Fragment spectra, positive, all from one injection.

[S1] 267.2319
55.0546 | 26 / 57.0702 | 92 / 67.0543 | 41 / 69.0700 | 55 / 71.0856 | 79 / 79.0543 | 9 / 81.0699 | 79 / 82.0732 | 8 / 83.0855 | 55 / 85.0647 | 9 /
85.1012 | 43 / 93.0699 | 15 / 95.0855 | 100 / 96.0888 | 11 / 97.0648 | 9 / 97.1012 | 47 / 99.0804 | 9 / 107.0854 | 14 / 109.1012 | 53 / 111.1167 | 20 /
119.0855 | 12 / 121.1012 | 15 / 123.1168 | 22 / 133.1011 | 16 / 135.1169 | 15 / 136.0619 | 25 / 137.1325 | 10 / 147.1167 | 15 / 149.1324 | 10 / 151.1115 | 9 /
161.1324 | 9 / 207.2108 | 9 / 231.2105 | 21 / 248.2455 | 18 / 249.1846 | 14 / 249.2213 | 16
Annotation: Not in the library, but it fragments like FA 18:1 offset by -16.0313 = -CH4. Likely C17H30O2, observed as [M+H]+. The formula is firmer than the structure. RT 9 s.
Fragment ions: 55.0546: C4H7+; 57.0702: C4H9+; 67.0543: C5H7+; 69.0700: C5H9+ loss of C12H22O2; 71.0856: C5H11+ loss of C12H20O2; 79.0543: C6H7+ loss of C11H24O2; 81.0699: C6H9+ loss of C11H22O2; 83.0855: C6H11+ loss of C11H20O2; 85.0647: C5H9O+ loss of C12H22O; 85.1012: C6H13+ loss of C11H18O2; 93.0699: C7H9+ loss of C10H22O2; 95.0855: C7H11+ loss of C10H20O2; 97.0648: C6H9O+ loss of C11H22O; 97.1012: C7H13+ loss of C10H18O2; 99.0804: C6H11O+ loss of C11H20O; 107.0854: C8H11+ loss of C9H20O2; 109.1012: C8H13+ loss of C9H18O2; 111.1167: C8H15+ loss of C9H16O2; 119.0855: C9H11+ loss of C8H20O2; 121.1012: C9H13+ loss of C8H18O2; 123.1168: C9H15+ loss of C8H16O2; 133.1011: C10H13+ loss of C7H18O2; 135.1169: C10H15+ loss of C7H16O2; 137.1325: C10H17+ loss of C7H14O2; 149.1324: C11H17+ loss of C6H14O2; 151.1115: C10H15O+ loss of C7H16O; 231.2105: C17H27+ loss of 2 H2O; 249.2213: C17H29O+ loss of H2O

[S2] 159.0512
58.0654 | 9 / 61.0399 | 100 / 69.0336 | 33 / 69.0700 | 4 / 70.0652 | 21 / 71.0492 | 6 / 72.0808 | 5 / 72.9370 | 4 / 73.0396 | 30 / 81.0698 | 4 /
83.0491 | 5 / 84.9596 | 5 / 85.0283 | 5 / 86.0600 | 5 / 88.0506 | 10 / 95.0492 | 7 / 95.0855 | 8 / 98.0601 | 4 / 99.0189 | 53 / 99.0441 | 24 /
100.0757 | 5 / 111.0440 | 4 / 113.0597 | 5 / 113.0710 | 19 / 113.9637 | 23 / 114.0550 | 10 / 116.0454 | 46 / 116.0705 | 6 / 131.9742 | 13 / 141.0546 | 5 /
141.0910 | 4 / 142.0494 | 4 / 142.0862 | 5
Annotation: C4H7N4O3+; most likely C4H6N4O3 as [M+H]+. No structure assigned. (p = 0.99). RT 18 s.
Fragment ions: 73.0396: C2H5N2O+ loss of C2H2N2O2; 99.0189: C3H3N2O2+ loss of CH4N2O; 116.0454: C3H6N3O2+ loss of HNCO
Structure candidates for C4H6N4O3 [M+H]+, most likely first: 46% Allantoin, NC(=O)NC1N=C(O)N=C1O; 6% 6-amino-5-nitroso-1,3-diazinane-2,4-dione, NC1NC(=O)NC(=O)C1N=O; 4% (5-hydroxy-2-oxo-1H-imidazol-3-yl)urea, NC(=O)Nn1cc(O)[nH]c1=O; 44% none of these

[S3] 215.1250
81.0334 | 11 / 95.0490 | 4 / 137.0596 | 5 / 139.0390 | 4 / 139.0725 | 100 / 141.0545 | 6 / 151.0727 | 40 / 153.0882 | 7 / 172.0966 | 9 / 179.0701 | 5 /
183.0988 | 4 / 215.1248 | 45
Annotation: C7H15N6O2+; most likely C7H14N6O2 as [M+H]+. No structure assigned. (p = 0.95). RT 36 s.
Fragment ions: 183.0988: C6H11N6O+ loss of CH4O; 215.1248: C7H15N6O2+ precursor
Structure candidates for C7H14N6O2 [M+H]+, most likely first: 30% 2-N,2-N-bis(methoxymethyl)-1,3,5-triazine-2,4,6-triamine, COCN(COC)c1nc(N)nc(N)n1; 30% 2-N,4-N-bis(methoxymethyl)-1,3,5-triazine-2,4,6-triamine, COCNc1nc(N)nc(NCOC)n1; 40% none of these

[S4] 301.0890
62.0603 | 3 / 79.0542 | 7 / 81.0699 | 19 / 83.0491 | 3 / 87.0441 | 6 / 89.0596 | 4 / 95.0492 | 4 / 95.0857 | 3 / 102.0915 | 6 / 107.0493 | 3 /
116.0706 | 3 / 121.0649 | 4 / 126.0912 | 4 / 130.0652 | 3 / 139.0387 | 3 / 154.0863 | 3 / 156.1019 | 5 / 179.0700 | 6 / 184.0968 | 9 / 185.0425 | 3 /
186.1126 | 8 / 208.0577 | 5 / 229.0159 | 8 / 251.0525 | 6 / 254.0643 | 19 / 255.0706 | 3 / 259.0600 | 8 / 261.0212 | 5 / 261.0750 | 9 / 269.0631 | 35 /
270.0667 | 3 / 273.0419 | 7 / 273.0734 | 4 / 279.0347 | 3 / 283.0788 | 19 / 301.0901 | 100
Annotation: C11H18NaO8+; most likely C11H18O8 as [M+Na]+. No structure assigned. (p = 0.94). RT 79 s.
Fragment ions: 79.0542: C6H7+; 81.0699: C6H9+; 83.0491: C5H7O+; 87.0441: C4H7O2+; 89.0596: C4H9O2+; 95.0492: C6H7O+; 95.0857: C7H11+; 107.0493: C7H7O+ loss of C4H11NaO7; 121.0649: C8H9O+ loss of C3H9NaO7; 139.0387: C7H7O3+ loss of C4H11NaO5; 179.0700: C10H11O3+ loss of CH7NaO5; 185.0425: C6H10NaO5+ loss of C5H8O3; 269.0631: C10H14NaO7+ loss of CH4O; 283.0788: C11H16NaO7+ loss of H2O; 301.0901: C11H18NaO8+ precursor

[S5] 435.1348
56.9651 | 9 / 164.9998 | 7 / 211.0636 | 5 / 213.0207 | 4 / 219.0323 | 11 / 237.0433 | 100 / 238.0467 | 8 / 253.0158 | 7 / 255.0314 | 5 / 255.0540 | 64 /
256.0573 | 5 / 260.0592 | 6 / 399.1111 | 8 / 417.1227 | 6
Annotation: Formula C17H16F2N8O4 ([M+H]+), rings plus double bonds: 13. No structure assigned. RT 146 s.
Fragment ions: 164.9998: C5H3F2O4+; 211.0636: C5H9F2N4O3+; 219.0323: C6H5F2N4O3+; 260.0592: C8H8F2N5O3+ loss of C9H9N3O; 399.1111: C17H13F2N8O2+ loss of 2 H2O; 417.1227: C17H15F2N8O3+ loss of H2O

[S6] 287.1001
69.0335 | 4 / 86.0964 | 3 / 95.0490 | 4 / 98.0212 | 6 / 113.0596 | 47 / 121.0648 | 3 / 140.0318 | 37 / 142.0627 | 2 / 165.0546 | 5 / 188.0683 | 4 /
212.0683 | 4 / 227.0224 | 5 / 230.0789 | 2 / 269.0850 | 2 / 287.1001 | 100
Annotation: C13H16N2NaO4+; most likely C13H16N2O4 as [M+Na]+. No structure assigned. Likely class: Carboxylic acids and derivatives. (p = 0.96). RT 154 s.
Fragment ions: 69.0335: C4H5O+; 86.0964: C5H12N+; 95.0490: C6H7O+ loss of C7H9N2NaO3; 98.0212: C2H5NNaO2+ loss of C11H11NO2; 113.0596: C6H9O2+ loss of C7H7N2NaO2; 121.0648: C8H9O+ loss of C5H7N2NaO3; 140.0318: C4H7NNaO3+ loss of C9H9NO; 142.0627: C8H9NNa+ loss of C5H7NO4; 165.0546: C9H9O3+ loss of C4H7N2NaO; 188.0683: C9H11NNaO2+ loss of C4H5NO2; 212.0683: C11H11NNaO2+ loss of C2H5NO2; 230.0789: C11H13NNaO3+ loss of C2H3NO; 287.1001: C13H16N2NaO4+ precursor
Structure candidates for C13H16N2O4 [M+Na]+, most likely first: 13% 2-[[(2S)-2-acetamido-3-phenylpropanoyl]amino]acetic acid, CC(=O)NC(Cc1ccccc1)C(=O)NCC(=O)O; 87% none of these

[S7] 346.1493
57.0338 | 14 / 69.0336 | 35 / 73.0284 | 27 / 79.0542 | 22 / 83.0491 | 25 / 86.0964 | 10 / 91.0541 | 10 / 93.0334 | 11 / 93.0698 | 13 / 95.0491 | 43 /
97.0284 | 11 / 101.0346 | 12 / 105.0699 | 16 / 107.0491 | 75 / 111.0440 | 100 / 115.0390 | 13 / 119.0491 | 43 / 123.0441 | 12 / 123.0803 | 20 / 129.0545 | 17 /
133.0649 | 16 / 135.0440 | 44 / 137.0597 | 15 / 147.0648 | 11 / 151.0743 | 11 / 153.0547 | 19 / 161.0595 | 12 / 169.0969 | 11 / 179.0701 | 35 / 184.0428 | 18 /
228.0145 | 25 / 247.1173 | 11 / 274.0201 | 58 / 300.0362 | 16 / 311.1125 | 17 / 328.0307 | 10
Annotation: C15H24NO8+; most likely C15H20O8 as [M+NH4]+. No structure assigned. (p = 0.96). RT 166 s.
Fragment ions: 57.0338: C3H5O+; 69.0336: C4H5O+; 73.0284: C3H5O2+; 79.0542: C6H7+; 83.0491: C5H7O+; 91.0541: C7H7+; 93.0334: C6H5O+; 93.0698: C7H9+; 95.0491: C6H7O+; 97.0284: C5H5O2+; 105.0699: C8H9+; 107.0491: C7H7O+; 111.0440: C6H7O2+; 115.0390: C5H7O3+; 119.0491: C8H7O+; 123.0441: C7H7O2+; 123.0803: C8H11O+; 129.0545: C6H9O3+; 133.0649: C9H9O+; 135.0440: C8H7O2+; 137.0597: C8H9O2+; 147.0648: C6H11O4+ loss of C9H13NO4; 151.0743: C9H11O2+ loss of C6H13NO6; 153.0547: C8H9O3+ loss of C7H15NO5; 161.0595: C10H9O2+ loss of C5H15NO6; 179.0701: C10H11O3+ loss of C5H13NO5; 247.1173: C11H19O6+ loss of C4H5NO2; 311.1125: C15H19O7+ loss of H2O + NH3

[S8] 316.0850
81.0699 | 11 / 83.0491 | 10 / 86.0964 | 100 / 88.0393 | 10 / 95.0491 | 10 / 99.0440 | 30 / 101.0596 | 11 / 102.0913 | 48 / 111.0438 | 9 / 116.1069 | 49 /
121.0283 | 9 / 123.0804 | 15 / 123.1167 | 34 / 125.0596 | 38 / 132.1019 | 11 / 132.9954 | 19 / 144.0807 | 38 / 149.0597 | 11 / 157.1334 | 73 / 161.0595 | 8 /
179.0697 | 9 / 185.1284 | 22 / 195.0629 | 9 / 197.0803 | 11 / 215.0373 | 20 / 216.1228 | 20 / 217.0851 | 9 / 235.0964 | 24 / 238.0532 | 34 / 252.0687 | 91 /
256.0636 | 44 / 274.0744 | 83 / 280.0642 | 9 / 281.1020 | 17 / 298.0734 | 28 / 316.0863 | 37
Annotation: C13H18NO6S+; most likely C13H17NO6S as [M+H]+. No structure assigned. (p = 0.77). RT 174 s.
Fragment ions: 81.0699: C6H9+; 83.0491: C5H7O+; 86.0964: C5H12N+; 88.0393: C3H6NO2+; 95.0491: C6H7O+; 99.0440: C5H7O2+; 101.0596: C5H9O2+; 102.0913: C5H12NO+; 111.0438: C6H7O2+; 116.1069: C6H14NO+ loss of C7H4O5S; 121.0283: C7H5O2+ loss of C6H13NO4S; 123.0804: C8H11O+ loss of C5H7NO5S; 123.1167: C9H15+ loss of C4H3NO6S; 125.0596: C7H9O2+ loss of C6H9NO4S; 132.1019: C6H14NO2+ loss of C7H4O4S; 132.9954: C4H5O3S+ loss of C9H13NO3; 144.0807: C10H10N+ loss of C3H8O6S; 149.0597: C9H9O2+ loss of C4H9NO4S; 161.0595: C10H9O2+ loss of C3H9NO4S; 179.0697: C10H11O3+ loss of C3H7NO3S; 197.0803: C10H13O4+ loss of C3H5NO2S; 215.0373: C9H11O4S+ loss of C4H7NO2; 216.1228: C10H18NO4+ loss of C3O2S; 217.0851: C13H13O3+ loss of H5NO3S; 235.0964: C13H15O4+ loss of H3NO2S; 238.0532: C11H12NO3S+ loss of C2H6O3; 252.0687: C12H14NO3S+ loss of CH2O2 + H2O; 256.0636: C11H14NO4S+ loss of C2H4O2; 274.0744: C11H16NO5S+ loss of C2H2O; 280.0642: C13H14NO4S+ loss of 2 H2O; 298.0734: C13H16NO5S+ loss of H2O; 316.0863: C13H18NO6S+ precursor

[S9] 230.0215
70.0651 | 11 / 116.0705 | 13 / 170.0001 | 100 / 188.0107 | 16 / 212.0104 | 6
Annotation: C9H9ClNO4+; most likely C9H8ClNO4 as [M+H]+. No structure assigned. (p = 0.99). RT 188 s.
Fragment ions: 170.0001: C7H5ClNO2+ loss of C2H4O2; 188.0107: C7H7ClNO3+ loss of C2H2O; 212.0104: C9H7ClNO3+ loss of H2O

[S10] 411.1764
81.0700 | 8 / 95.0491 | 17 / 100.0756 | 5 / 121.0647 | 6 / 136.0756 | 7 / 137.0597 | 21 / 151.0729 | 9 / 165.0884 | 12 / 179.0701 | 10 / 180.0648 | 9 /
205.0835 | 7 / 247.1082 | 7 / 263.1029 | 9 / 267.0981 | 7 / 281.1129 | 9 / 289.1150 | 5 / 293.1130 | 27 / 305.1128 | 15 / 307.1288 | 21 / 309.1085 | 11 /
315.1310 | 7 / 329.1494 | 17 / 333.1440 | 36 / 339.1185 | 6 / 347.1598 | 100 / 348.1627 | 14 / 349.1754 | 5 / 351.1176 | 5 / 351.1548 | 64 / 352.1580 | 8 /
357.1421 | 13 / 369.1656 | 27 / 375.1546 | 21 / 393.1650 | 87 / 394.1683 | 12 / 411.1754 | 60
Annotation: Formula only (level 4): C19H26N2O8, [M+H]+. RT 196 s.
Fragment ions: 81.0700: C6H9+; 95.0491: C6H7O+; 100.0756: C5H10NO+; 121.0647: C8H9O+; 136.0756: C8H10NO+; 137.0597: C8H9O2+; 179.0701: C10H11O3+; 180.0648: C9H10NO3+; 247.1082: C13H15N2O3+ loss of C6H12O5; 263.1029: C13H15N2O4+ loss of C6H12O4; 267.0981: C12H15N2O5+ loss of C7H12O3; 281.1129: C13H17N2O5+ loss of C6H10O3; 293.1130: C14H17N2O5+ loss of C5H10O3; 305.1128: C15H17N2O5+ loss of C4H10O3; 307.1288: C15H19N2O5+ loss of C4H8O3; 309.1085: C14H17N2O6+ loss of C5H10O2; 329.1494: C18H21N2O4+ loss of CH6O4; 333.1440: C17H21N2O5+ loss of C2H6O3; 339.1185: C15H19N2O7+ loss of C4H8O; 347.1598: C18H23N2O5+ loss of CH2O2 + H2O; 349.1754: C18H25N2O5+ loss of CH2O3; 351.1176: C16H19N2O7+ loss of C3H8O; 351.1548: C17H23N2O6+ loss of C2H4O2; 357.1421: C16H23NO8+•; 369.1656: C17H25N2O7+ loss of C2H2O; 375.1546: C19H23N2O6+ loss of 2 H2O; 393.1650: C19H25N2O7+ loss of H2O; 411.1754: C19H27N2O8+ precursor

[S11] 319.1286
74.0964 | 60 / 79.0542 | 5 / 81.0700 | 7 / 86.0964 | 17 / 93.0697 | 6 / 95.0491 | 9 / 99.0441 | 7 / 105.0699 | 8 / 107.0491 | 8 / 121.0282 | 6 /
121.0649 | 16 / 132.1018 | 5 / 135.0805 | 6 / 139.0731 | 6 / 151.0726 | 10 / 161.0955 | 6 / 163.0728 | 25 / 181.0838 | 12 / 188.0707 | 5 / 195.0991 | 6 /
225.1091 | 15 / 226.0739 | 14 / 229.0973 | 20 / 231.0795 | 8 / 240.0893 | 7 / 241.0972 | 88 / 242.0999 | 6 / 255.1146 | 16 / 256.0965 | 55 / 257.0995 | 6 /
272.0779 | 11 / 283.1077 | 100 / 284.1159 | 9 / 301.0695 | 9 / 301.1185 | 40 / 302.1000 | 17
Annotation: C16H19N2O5+; most likely C16H18N2O5 as [M+H]+. No structure assigned. (p = 0.92). RT 202 s.
Fragment ions: 74.0964: C4H12N+; 79.0542: C6H7+; 81.0700: C6H9+; 86.0964: C5H12N+; 93.0697: C7H9+; 95.0491: C6H7O+; 99.0441: C5H7O2+; 105.0699: C8H9+; 107.0491: C7H7O+; 121.0282: C7H5O2+ loss of C9H14N2O3; 121.0649: C8H9O+ loss of C8H10N2O4; 132.1018: C6H14NO2+ loss of C10H5NO3; 135.0805: C9H11O+ loss of C7H8N2O4; 161.0955: C11H13O+ loss of C5H6N2O4; 188.0707: C11H10NO2+ loss of C5H9NO3; 226.0739: C13H10N2O2+•; 229.0973: C13H13N2O2+ loss of C3H6O3; 241.0972: C14H13N2O2+ loss of C2H6O3; 256.0965: C15H14NO3+ loss of CH5NO2; 283.1077: C16H15N2O3+ loss of 2 H2O; 301.1185: C16H17N2O4+ loss of H2O
Structure candidates for C16H18N2O5 [M+H]+, most likely first: 19% C=CC1=C(C)C(=O)NC1(O)C=C1NC(=O)C(CCC(=O)O)=C1C; 8% C=CC1=C(C)C(=O)NC1=CC1(O)NC(=O)C(CCC(=O)O)=C1C; 6% C=CC1=C(C)C(O)(C=C2NC(=O)C(CCC(=O)O)=C2C)NC1=O; 67% none of these

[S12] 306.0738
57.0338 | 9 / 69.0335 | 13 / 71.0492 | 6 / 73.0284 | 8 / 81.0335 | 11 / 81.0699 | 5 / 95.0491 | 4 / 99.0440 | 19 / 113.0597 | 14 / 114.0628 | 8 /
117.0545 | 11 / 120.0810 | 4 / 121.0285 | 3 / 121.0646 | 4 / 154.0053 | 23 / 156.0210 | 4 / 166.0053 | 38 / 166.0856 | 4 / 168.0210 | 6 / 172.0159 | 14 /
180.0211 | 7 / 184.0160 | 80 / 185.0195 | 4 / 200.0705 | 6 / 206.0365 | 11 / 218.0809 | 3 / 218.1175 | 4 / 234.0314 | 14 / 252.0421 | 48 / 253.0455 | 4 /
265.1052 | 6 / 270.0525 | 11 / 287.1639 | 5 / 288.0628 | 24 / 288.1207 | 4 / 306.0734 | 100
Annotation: C12H17ClNO6+; most likely C12H16ClNO6 as [M+H]+. No structure assigned. Likely class: Benzene and substituted derivatives. (p = 0.98). RT 204 s.
Fragment ions: 57.0338: C3H5O+; 69.0335: C4H5O+; 71.0492: C4H7O+; 73.0284: C3H5O2+; 81.0335: C5H5O+; 81.0699: C6H9+; 95.0491: C6H7O+; 99.0440: C5H7O2+; 113.0597: C6H9O2+ loss of C6H8ClNO4; 117.0545: C5H9O3+ loss of C7H8ClNO3; 120.0810: C8H10N+ loss of C4H7ClO6; 121.0285: C7H5O2+ loss of C5H12ClNO4; 121.0646: C8H9O+ loss of C4H8ClNO5; 154.0053: C7H5ClNO+ loss of C5H12O5; 156.0210: C7H7ClNO+ loss of C5H10O5; 166.0053: C8H5ClNO+ loss of C4H12O5; 166.0856: C9H12NO2+ loss of C3H5ClO4; 168.0210: C8H7ClNO+ loss of C4H10O5; 172.0159: C7H7ClNO2+ loss of C5H10O4; 180.0211: C9H7ClNO+ loss of C3H10O5; 184.0160: C8H7ClNO2+ loss of C4H10O4; 200.0705: C12H10NO2+ loss of H7ClO4; 206.0365: C11H9ClNO+ loss of CH8O5; 218.0809: C12H12NO3+ loss of H5ClO3; 234.0314: C12H9ClNO2+ loss of H8O4; 252.0421: C12H11ClNO3+ loss of 3 H2O; 270.0525: C12H13ClNO4+ loss of 2 H2O; 288.0628: C12H15ClNO5+ loss of H2O; 306.0734: C12H17ClNO6+ precursor

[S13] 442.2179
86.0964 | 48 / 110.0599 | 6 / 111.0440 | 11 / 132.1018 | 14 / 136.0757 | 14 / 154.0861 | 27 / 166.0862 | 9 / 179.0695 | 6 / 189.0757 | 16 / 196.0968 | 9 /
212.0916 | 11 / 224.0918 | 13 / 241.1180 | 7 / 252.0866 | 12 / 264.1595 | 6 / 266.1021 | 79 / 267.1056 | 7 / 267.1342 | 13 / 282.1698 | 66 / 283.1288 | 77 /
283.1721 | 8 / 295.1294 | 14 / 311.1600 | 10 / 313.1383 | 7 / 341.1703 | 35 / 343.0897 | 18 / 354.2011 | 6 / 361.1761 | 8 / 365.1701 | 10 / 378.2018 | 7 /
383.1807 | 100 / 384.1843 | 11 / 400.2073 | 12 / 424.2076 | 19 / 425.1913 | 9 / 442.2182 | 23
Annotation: C20H32N3O8+; most likely C20H31N3O8 as [M+H]+. No structure assigned. (p = 0.93). RT 207 s.
Fragment ions: 86.0964: C5H12N+; 110.0599: C6H8NO+; 111.0440: C6H7O2+; 132.1018: C6H14NO2+; 136.0757: C8H10NO+; 154.0861: C8H12NO2+; 166.0862: C9H12NO2+; 179.0695: C10H11O3+; 189.0757: C8H13O5+; 196.0968: C10H14NO3+; 212.0916: C10H14NO4+; 224.0918: C11H14NO4+; 241.1180: C11H17N2O4+; 252.0866: C12H14NO5+ loss of C8H18N2O3; 264.1595: C15H22NO3+ loss of C5H10N2O5; 266.1021: C13H16NO5+ loss of C7H16N2O3; 267.1342: C13H19N2O4+ loss of C7H13NO4; 282.1698: C15H24NO4+ loss of C5H8N2O4; 283.1288: C13H19N2O5+ loss of C7H13NO3; 295.1294: C14H19N2O5+ loss of C6H13NO3; 311.1600: C15H23N2O5+ loss of C5H9NO3; 313.1383: C14H21N2O6+ loss of C6H11NO2; 341.1703: C16H25N2O6+ loss of C4H7NO2; 354.2011: C17H28N3O5+ loss of C3H4O3; 361.1761: C19H25N2O5+ loss of CH7NO3; 365.1701: C18H25N2O6+ loss of C2H7NO2; 378.2018: C19H28N3O5+ loss of CH2O2 + H2O; 383.1807: C18H27N2O7+ loss of C2H5NO; 400.2073: C18H30N3O7+ loss of C2H2O; 424.2076: C20H30N3O7+ loss of H2O; 425.1913: C20H29N2O8+ loss of NH3; 442.2182: C20H32N3O8+ precursor

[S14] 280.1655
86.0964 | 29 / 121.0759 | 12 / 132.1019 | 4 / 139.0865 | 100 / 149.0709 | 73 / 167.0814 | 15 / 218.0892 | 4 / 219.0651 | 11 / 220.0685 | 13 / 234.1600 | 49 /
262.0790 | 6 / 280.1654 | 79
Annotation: C14H22N3O3+; most likely C14H21N3O3 as [M+H]+. No structure assigned. (p = 0.85). RT 210 s.
Fragment ions: 86.0964: C5H12N+ loss of C9H10N2O3; 121.0759: C7H9N2+ loss of C7H13NO3; 132.1019: C6H14NO2+ loss of C8H8N2O; 139.0865: C7H11N2O+ loss of C7H11NO2; 149.0709: C8H9N2O+ loss of C6H13NO2; 167.0814: C8H11N2O2+ loss of C6H11NO; 234.1600: C13H20N3O+ loss of CH2O2; 280.1654: C14H22N3O3+ precursor

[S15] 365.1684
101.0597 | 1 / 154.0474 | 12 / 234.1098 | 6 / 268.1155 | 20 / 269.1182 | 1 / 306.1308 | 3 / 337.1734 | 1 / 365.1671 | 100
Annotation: C16H26N2NaO6+; most likely C16H26N2O6 as [M+Na]+. No structure assigned. Likely class: Carboxylic acids and derivatives. (p = 0.94). RT 211 s.
Fragment ions: 101.0597: C5H9O2+; 154.0474: C5H9NNaO3+; 234.1098: C11H17NNaO3+ loss of C5H9NO3; 268.1155: C11H19NNaO5+ loss of C5H7NO; 306.1308: C14H21NNaO5+ loss of C2H5NO; 337.1734: C15H26N2NaO5+ loss of CO; 365.1671: C16H26N2NaO6+ precursor

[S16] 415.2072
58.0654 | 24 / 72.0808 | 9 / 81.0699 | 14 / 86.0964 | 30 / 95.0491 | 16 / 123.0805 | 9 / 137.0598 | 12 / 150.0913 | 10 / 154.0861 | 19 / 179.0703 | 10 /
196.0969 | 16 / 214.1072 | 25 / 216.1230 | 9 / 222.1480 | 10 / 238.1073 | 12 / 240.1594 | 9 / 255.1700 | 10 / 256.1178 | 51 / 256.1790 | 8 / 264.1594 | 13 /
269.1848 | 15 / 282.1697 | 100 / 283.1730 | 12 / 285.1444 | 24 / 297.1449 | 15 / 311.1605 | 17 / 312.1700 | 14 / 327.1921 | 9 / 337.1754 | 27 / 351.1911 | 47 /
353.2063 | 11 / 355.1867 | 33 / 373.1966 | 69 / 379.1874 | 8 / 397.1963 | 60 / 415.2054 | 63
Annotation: Formula C19H30N2O8 ([M+H]+), rings plus double bonds: 6. No structure assigned. RT 215 s.
Fragment ions: 58.0654: C3H8N+; 72.0808: C4H10N+; 81.0699: C6H9+; 86.0964: C5H12N+; 95.0491: C6H7O+; 123.0805: C8H11O+; 137.0598: C8H9O2+; 150.0913: C9H12NO+; 154.0861: C8H12NO2+; 179.0703: C10H11O3+; 196.0969: C10H14NO3+; 214.1072: C10H16NO4+; 216.1230: C10H18NO4+ loss of C9H13NO4; 222.1480: C13H20NO2+ loss of C6H11NO6; 238.1073: C12H16NO4+ loss of C7H15NO4; 240.1594: C13H22NO3+ loss of C6H9NO5; 255.1700: C13H23N2O3+ loss of C6H8O5; 256.1178: C12H18NO5+ loss of C7H13NO3; 264.1594: C15H22NO3+ loss of C4H9NO5; 269.1848: C14H25N2O3+ loss of C5H6O5; 282.1697: C15H24NO4+ loss of C4H7NO4; 285.1444: C13H21N2O5+ loss of C6H10O3; 297.1449: C14H21N2O5+ loss of C5H10O3; 311.1605: C15H23N2O5+ loss of C4H8O3; 327.1921: C16H27N2O5+ loss of C3H4O3; 337.1754: C17H25N2O5+ loss of C2H6O3; 351.1911: C18H27N2O5+ loss of CH2O2 + H2O; 353.2063: C18H29N2O5+ loss of CH2O3; 355.1867: C17H27N2O6+ loss of C2H4O2; 373.1966: C17H29N2O7+ loss of C2H2O; 379.1874: C19H27N2O6+ loss of 2 H2O; 397.1963: C19H29N2O7+ loss of H2O; 415.2054: C19H31N2O8+ precursor

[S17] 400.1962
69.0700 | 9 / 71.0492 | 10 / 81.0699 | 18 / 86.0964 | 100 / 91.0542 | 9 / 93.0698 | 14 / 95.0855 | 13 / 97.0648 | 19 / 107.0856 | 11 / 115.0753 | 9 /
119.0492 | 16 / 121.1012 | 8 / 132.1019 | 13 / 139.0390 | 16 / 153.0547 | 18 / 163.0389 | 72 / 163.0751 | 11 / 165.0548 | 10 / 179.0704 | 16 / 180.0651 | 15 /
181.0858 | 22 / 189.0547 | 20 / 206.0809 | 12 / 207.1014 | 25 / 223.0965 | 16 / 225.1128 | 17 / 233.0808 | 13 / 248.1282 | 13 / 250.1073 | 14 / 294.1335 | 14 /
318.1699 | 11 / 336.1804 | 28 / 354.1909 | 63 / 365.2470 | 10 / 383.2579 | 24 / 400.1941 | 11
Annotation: Best ion formula, uncertain: C19H30NO8+. (p = 0.89). RT 216 s.
Fragment ions: 69.0700: C5H9+; 71.0492: C4H7O+; 81.0699: C6H9+; 86.0964: C5H12N+; 91.0542: C7H7+; 93.0698: C7H9+; 95.0855: C7H11+; 97.0648: C6H9O+; 107.0856: C8H11+; 115.0753: C6H11O2+; 119.0492: C8H7O+; 121.1012: C9H13+; 132.1019: C6H14NO2+; 139.0390: C7H7O3+; 153.0547: C8H9O3+; 163.0389: C9H7O3+; 163.0751: C10H11O2+; 165.0548: C9H9O3+; 179.0704: C10H11O3+; 180.0651: C9H10NO3+; 181.0858: C10H13O3+; 189.0547: C11H9O3+; 206.0809: C11H12NO3+ loss of C8H18O5; 207.1014: C12H15O3+ loss of C7H15NO5; 223.0965: C12H15O4+ loss of C7H15NO4; 225.1128: C12H17O4+ loss of C7H13NO4; 248.1282: C14H18NO3+ loss of C5H12O5; 250.1073: C13H16NO4+ loss of C6H14O4; 294.1335: C15H20NO5+ loss of C4H10O3; 318.1699: C18H24NO4+ loss of CH6O4; 336.1804: C18H26NO5+ loss of CH2O2 + H2O; 354.1909: C18H28NO6+ loss of CH2O2; 400.1941: C19H30NO8+ precursor

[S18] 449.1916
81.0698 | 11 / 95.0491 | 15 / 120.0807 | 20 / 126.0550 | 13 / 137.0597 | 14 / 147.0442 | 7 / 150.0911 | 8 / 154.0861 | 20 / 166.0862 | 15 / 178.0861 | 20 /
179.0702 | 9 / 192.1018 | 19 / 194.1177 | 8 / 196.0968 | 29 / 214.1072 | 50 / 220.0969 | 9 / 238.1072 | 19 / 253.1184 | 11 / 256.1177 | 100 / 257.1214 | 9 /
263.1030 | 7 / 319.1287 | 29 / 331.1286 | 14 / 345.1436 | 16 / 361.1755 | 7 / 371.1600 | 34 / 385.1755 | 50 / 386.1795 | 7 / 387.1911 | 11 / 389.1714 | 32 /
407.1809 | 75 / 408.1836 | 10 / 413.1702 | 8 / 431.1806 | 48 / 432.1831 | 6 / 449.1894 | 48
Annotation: Ion formula C22H29N2O8+; adduct and structure open. (p = 0.96). RT 219 s.
Fragment ions: 81.0698: C6H9+; 95.0491: C6H7O+; 120.0807: C8H10N+; 126.0550: C6H8NO2+; 137.0597: C8H9O2+; 147.0442: C9H7O2+; 150.0911: C9H12NO+; 154.0861: C8H12NO2+; 166.0862: C9H12NO2+; 178.0861: C10H12NO2+; 179.0702: C10H11O3+; 192.1018: C11H14NO2+; 194.1177: C11H16NO2+; 196.0968: C10H14NO3+; 214.1072: C10H16NO4+; 220.0969: C12H14NO3+; 238.1072: C12H16NO4+; 253.1184: C12H17N2O4+ loss of C10H12O4; 256.1177: C12H18NO5+ loss of C10H11NO3; 263.1030: C13H15N2O4+ loss of C9H14O4; 319.1287: C16H19N2O5+ loss of C6H10O3; 331.1286: C17H19N2O5+ loss of C5H10O3; 345.1436: C18H21N2O5+ loss of C4H8O3; 361.1755: C19H25N2O5+ loss of C3H4O3; 371.1600: C20H23N2O5+ loss of C2H6O3; 385.1755: C21H25N2O5+ loss of CH2O2 + H2O; 387.1911: C21H27N2O5+ loss of CH2O3; 389.1714: C20H25N2O6+ loss of C2H4O2; 407.1809: C20H27N2O7+ loss of C2H2O; 413.1702: C22H25N2O6+ loss of 2 H2O; 431.1806: C22H27N2O7+ loss of H2O; 449.1894: C22H29N2O8+ precursor

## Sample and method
Source: Alternaria
Instrument: Q Exactive
This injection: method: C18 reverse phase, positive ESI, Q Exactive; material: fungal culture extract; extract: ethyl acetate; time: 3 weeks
Data set: Chemical and Genetic Fungal Diversity
